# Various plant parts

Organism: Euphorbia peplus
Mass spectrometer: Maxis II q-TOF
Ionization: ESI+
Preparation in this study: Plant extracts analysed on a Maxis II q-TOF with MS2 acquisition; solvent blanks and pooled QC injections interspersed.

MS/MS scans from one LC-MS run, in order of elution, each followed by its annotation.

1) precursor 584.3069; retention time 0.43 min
85.0303 52, 109.0285 59 <C6H5O2+>, 109.1004 92 <C8H13+>, 112.8958 109, 114.8920 44, 123.1173 54 <C9H15+>, 127.0389 156 <C6H7O3+>, 145.0485 124 <C6H9O4+>
159.0299 64 <C6H7O5+>, 161.0952 77 <C11H13O+>, 165.0900 47 <C10H13O2+>, 175.1137 42, 187.1113 59 <C13H15O+>, 203.1397 52, 209.0789 91 <C11H13O4+>, 227.1424 61 <C16H19O+>
231.0511 119 <C9H11O7+>, 241.1589 79 <C17H21O+>, 265.1983 45 <C13H29O5+>, 273.2203 87 <C19H29O+>, 283.2050 655 <C20H27O+>, 284.2092 173, 285.2205 148 <C20H29O+>, 299.2003 47 <C20H27O2+>
301.2162 1000 <C20H29O2+>, 302.2198 228, 549.2682 420 <C29H41O10+ (H2O + NH3 lost)>, 550.2692 96
Call: Ion C29H46NO11+, likely [M+NH4]+ of C29H42O11; structure open. Confidence 0.94.

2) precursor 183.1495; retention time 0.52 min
72.0820 484 <C4H10N+ (C6H9NO lost)>, 73.0872 38, 85.0645 37, 156.1377 1000 <C9H18NO+ (HCN lost)>, 157.1397 61, 183.1482 391 <C10H19N2O+ (precursor)>
Call: Ion C10H19N2O+, likely [M+H]+ of C10H18N2O; structure open. Confidence 0.99.
Candidates, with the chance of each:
0.08 N-(1-cyano-2-methylpropyl)-3-methylbutanamide, CC(C)CC(=O)NC(C#N)C(C)C as [M+H]+
0.04 Valrocemide, CCCC(CCC)C(=O)NCC(N)=O as [M+H-H2O]+
0.04 N-(1-cyano-2-methylpropyl)-2,2-dimethylpropanamide, CC(C)C(C#N)NC(=O)C(C)(C)C as [M+H]+
0.84 something else

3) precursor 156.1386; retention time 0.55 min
72.0815 1000 <C4H10N+ (C5H8O lost)>, 73.0838 64, 77.9868 34, 84.0860 38, 85.0649 115 <C5H9O+ (C4H9N lost)>, 111.0826 120, 140.1419 124, 156.1386 208 <C9H18NO+ (precursor)>
Call: The ion is C9H18NO+. Confidence 0.96.

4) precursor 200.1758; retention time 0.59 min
72.0820 259 <C4H10N+ (C6H12N2O lost)>, 156.1378 977 <C9H18NO+ (CH4N2 lost)>, 157.1411 89, 183.1483 1000 <C10H19N2O+ (NH3 lost)>, 184.1518 121
Call: The ion is C10H22N3O+. Confidence 1.00.
Candidates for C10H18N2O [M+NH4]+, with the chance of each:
0.16 N-(1-cyano-2-methylpropyl)-2,2-dimethylpropanamide, CC(C)C(C#N)NC(=O)C(C)(C)C
0.10 N-(2-cyanobutan-2-yl)-2,2-dimethylpropanamide, CCC(C)(C#N)NC(=O)C(C)(C)C
0.06 N-(1-cyanobutyl)-2,2-dimethylpropanamide, CCCC(C#N)NC(=O)C(C)(C)C
0.05 N-(1-cyano-2-methylpropyl)-3-methylbutanamide, CC(C)CC(=O)NC(C#N)C(C)C
0.63 something else

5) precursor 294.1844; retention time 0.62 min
91.0550 153 <C7H7+>, 105.0691 163 <C8H9+ (C12H15NO lost)>, 117.0698 192 <C9H9+ (C11H15NO lost)>, 155.0844 52 <C12H11+ (C8H13NO lost)>, 179.0852 41 <C14H11+ (C6H13NO lost)>, 191.0844 106 <C15H11+ (C5H13NO lost)>, 205.1005 41 <C16H13+ (C4H11NO lost)>, 233.1318 1000 <C18H17+ (C2H7NO lost)>
234.1341 146, 276.1708 74 <C20H22N+ (H2O lost)>, 294.1838 444 <C20H24NO+ (precursor)>
Call: The ion is C20H24NO+. Confidence 1.00.

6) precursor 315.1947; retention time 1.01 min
95.0891 201, 109.1009 183 <C8H13+>, 121.0647 199 <C8H9O+ (C12H18O2 lost)>, 137.0956 201 <C9H13O+ (C11H14O2 lost)>, 151.0736 420 <C9H11O2+ (C11H16O lost)>, 159.0795 708 <C11H11O+ (C9H16O2 lost)>, 159.1149 394 <C12H15+ (C8H12O3 lost)>, 161.0953 425 <C11H13O+ (C9H14O2 lost)>
163.0733 300 <C10H11O2+ (C10H16O lost)>, 173.0959 429 <C12H13O+ (C8H14O2 lost)>, 173.1387 246, 183.1119 171, 187.1094 237 <C13H15O+ (C7H12O2 lost)>, 199.1467 190 <C15H19+ (C5H8O3 lost)>, 201.0883 277 <C13H13O2+ (C7H14O lost)>, 213.1264 269 <C15H17O+ (C5H10O2 lost)>
215.1049 280 <C14H15O2+ (C6H12O lost)>, 219.1408 236, 227.1419 370 <C16H19O+ (C4H8O2 lost)>, 241.1207 272 <C16H17O2+ (C4H10O lost)>, 241.1557 191 <C17H21O+ (C3H6O2 lost)>, 251.1758 173 <C19H23+ (CH2O2 + H2O lost)>, 269.1870 436 <C19H25O+ (CH2O2 lost)>, 270.1945 244
279.1703 416 <C20H23O+ (2 H2O lost)>, 287.1968 191 <C19H27O2+ (CO lost)>, 297.1818 741 <C20H25O2+ (H2O lost)>, 315.1931 1000 <C20H27O3+ (precursor)>
Call: The ion is C20H27O3+. Confidence 0.99.

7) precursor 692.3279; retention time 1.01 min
105.0338 628 <C7H5O+>, 171.1145 114 <C13H15+>, 174.0349 110, 225.1277 112 <C16H17O+>, 249.1621 212 <C19H21+>, 267.1707 222 <C19H23O+>, 277.1566 861 <C20H21O+>, 278.1599 102
285.1844 183 <C19H25O2+>, 295.1662 1000 <C20H23O2+>, 296.1692 139, 313.1786 627 <C20H25O3+>, 314.1785 130 <C12H28NO8+>, 337.1790 292 <C22H25O3+>, 355.1902 286 <C22H27O4+>, 373.1966 347
399.1914 214, 415.2127 172, 417.2043 243, 433.2175 126 <C24H33O7+>, 459.2096 148 <C18H35O13+>, 477.2249 670, 478.2268 170, 519.2352 133
537.2449 253, 538.2377 141, 597.2681 253 <C33H41O10+ (C2H9NO3 lost)>, 657.2870 98 <C35H45O12+ (H2O + NH3 lost)>
Call: The ion is C35H50NO13+. Confidence 0.99.

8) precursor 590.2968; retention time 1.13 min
105.0336 1000 <C7H5O+>, 106.0384 112, 149.0931 55, 151.1060 55, 193.1198 69 <C12H17O2+>, 213.1251 53 <C15H17O+>, 215.1405 49 <C15H19O+>, 217.0855 109 <C13H13O3+>
235.0945 73 <C13H15O4+>, 253.1554 49 <C18H21O+>, 267.1742 108 <C19H23O+>, 285.1843 117 <C19H25O2+>, 295.1700 284 <C20H23O2+>, 313.1781 655 <C20H25O3+>, 314.1843 82, 331.1870 130 <C20H27O4+>
339.1222 94 <C20H19O5+>, 355.1865 60 <C22H27O4+>, 357.1314 194 <C20H21O6+>, 373.1974 64 <C22H29O5+>, 417.2014 105, 435.2149 230, 436.2155 76, 453.2276 56 <C27H33O6+ (C4H11NO4 lost)>
454.2386 57, 477.2283 51 <C29H33O6+ (C2H11NO4 lost)>, 495.2401 90 <C29H35O7+ (C2H9NO3 lost)>, 513.2474 95 <C29H37O8+ (C2H7NO2 lost)>
Call: Ion C31H44NO10+, likely [M+NH4]+ of C31H40O10; structure open. Confidence 0.97.

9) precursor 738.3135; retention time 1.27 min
105.0336 948 <C7H5O+>, 106.0282 372 <C6H4NO+>, 124.0387 1000 <C6H6NO2+>, 249.1629 157 <C19H21+>, 260.1249 134, 267.1728 364 <C19H23O+>, 277.1559 240 <C20H21O+>, 285.1816 135 <C19H25O2+>
295.1667 799 <C20H23O2+>, 296.1683 132, 313.1769 633 <C20H25O3+>, 314.1782 152, 355.1893 176 <C22H27O4+>, 417.2006 136 <C27H29O4+>, 418.1983 419 <C26H28NO4+>, 436.2070 621
437.2124 220, 478.2200 374 <C28H32NO6+>, 479.2268 187 <C25H35O9+>, 496.2305 392 <C28H34NO7+>, 497.2304 141 <C32H33O5+>, 514.2386 149 <C28H36NO8+>, 556.2515 373, 557.2599 158 <C27H41O12+ (C12H7NO lost)>
558.2461 319 <C33H36NO7+ (C6H12O6 lost)>, 618.2660 296 <C35H40NO9+ (C4H8O4 lost)>, 678.2864 654 <C37H44NO11+ (C2H4O2 lost)>, 679.2947 271
Call: Ion C39H48NO13+, likely [M+H]+ of C39H47NO13; structure open. Confidence 0.93.

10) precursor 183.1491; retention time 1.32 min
72.0822 408 <C4H10N+ (C6H9NO lost)>, 73.0863 38, 137.1317 60, 156.1375 1000 <C9H18NO+ (HCN lost)>, 157.1420 76, 183.1478 292 <C10H19N2O+ (precursor)>
Call: Ion C10H19N2O+, likely [M+H]+ of C10H18N2O; structure open. Confidence 0.99.
Candidates, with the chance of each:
0.08 N-(1-cyano-2-methylpropyl)-3-methylbutanamide, CC(C)CC(=O)NC(C#N)C(C)C as [M+H]+
0.04 Valrocemide, CCCC(CCC)C(=O)NCC(N)=O as [M+H-H2O]+
0.04 N-(1-cyano-2-methylpropyl)-2,2-dimethylpropanamide, CC(C)C(C#N)NC(=O)C(C)(C)C as [M+H]+
0.84 something else

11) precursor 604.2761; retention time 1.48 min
97.1015 75 <C7H13+>, 105.0335 1000 <C7H5O+>, 106.0364 99, 123.0802 140 <C8H11O+>, 133.0646 101 <C9H9O+>, 149.0958 65 <C10H13O+>, 151.0750 160 <C9H11O2+>, 175.0744 196 <C11H11O2+>
177.0912 66 <C11H13O2+>, 193.0839 129 <C11H13O3+>, 203.0686 200 <C12H11O3+>, 215.1028 72, 271.1679 122 <C18H23O2+>, 281.1491 202, 299.1633 543 <C19H23O3+>, 300.1629 117 <C11H26NO8+>
309.1473 103 <C20H21O3+>, 317.1729 194 <C19H25O4+>, 327.1543 238 <C20H23O4+>, 345.1650 145 <C20H25O5+>, 403.1910 81 <C19H31O9+>, 421.1977 109 <C26H29O5+ (C5H13NO6 lost)>, 439.2090 70 <C26H31O6+ (C5H11NO5 lost)>, 449.1920 141
467.2037 306 <C27H31O7+ (C4H11NO4 lost)>, 468.2052 79, 527.2258 646 <C29H35O9+ (C2H7NO2 lost)>, 528.2252 159 <C28H34NO9+ (C3H8O2 lost)>
Call: The ion is C31H42NO11+. Confidence 1.00.

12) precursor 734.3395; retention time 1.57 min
105.0333 697 <C7H5O+>, 124.0384 546, 171.1150 137 <C13H15+>, 249.1620 212 <C19H21+>, 259.1476 205 <C20H19+>, 267.1724 282 <C19H23O+>, 277.1573 1000 <C20H21O+>, 278.1604 160
285.1807 126 <C19H25O2+>, 295.1673 937 <C20H23O2+>, 313.1776 435 <C20H25O3+>, 319.1669 137 <C22H23O2+>, 337.1780 375 <C22H25O3+>, 355.1870 220 <C22H27O4+>, 379.1860 166 <C24H27O4+>, 381.1854 115
417.2039 239 <C27H29O4+>, 418.2035 170, 435.2159 157, 436.2085 409 <C26H30NO5+>, 454.2213 125 <C26H32NO6+>, 459.2130 181, 477.2263 475, 478.2279 171
519.2397 283 <C24H39O12+>, 537.2499 302, 558.2465 151, 576.2574 177 <C26H42NO13+ (C11H10O lost)>
Call: The ion is C37H52NO14+. Confidence 0.90.
